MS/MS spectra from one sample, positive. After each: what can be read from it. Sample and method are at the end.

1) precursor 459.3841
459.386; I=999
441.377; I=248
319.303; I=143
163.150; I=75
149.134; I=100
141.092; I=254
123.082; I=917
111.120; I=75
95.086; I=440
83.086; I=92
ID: Ion formula C30H51O3+; adduct and structure open. RT 17.4 min.
Annotated peaks: 83.086 C6H11+ | 95.086 C7H11+ | 123.082 C8H11O+ | 141.092 C8H13O2+ | 441.377 C30H49O2+ | 459.386 precursor

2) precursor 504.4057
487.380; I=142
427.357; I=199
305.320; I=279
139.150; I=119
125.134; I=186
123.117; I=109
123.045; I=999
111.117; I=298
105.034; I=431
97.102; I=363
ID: Likely formula C31H50O4 ([M+NH4]+, ion C31H54NO4+). RT 17.5 min.
Annotated peaks: 97.102 C7H13+ | 105.034 C7H5O+ | 111.117 C8H15+ | 123.045 C7H7O2+ | 125.134 C9H17+ | 139.150 C10H19+ | 305.320 C22H41+ | 427.357 C29H47O2+ | 487.380 C31H51O4+

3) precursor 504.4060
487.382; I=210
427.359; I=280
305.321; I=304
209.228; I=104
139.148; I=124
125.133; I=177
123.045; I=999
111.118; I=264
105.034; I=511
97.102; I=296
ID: Likely formula C31H50O4 ([M+NH4]+, ion C31H54NO4+). RT 17.5 min.
Annotated peaks: 97.102 C7H13+ | 105.034 C7H5O+ | 111.118 C8H15+ | 123.045 C7H7O2+ | 125.133 C9H17+ | 139.148 C10H19+ | 209.228 C15H29+ | 305.321 C22H41+ | 427.359 C29H47O2+ | 487.382 C31H51O4+

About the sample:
Source given for the study: eudicotyledons
Instrument: Maxis II q-TOF
Preparation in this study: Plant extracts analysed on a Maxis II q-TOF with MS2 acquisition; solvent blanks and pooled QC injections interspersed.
Study: Various plant parts
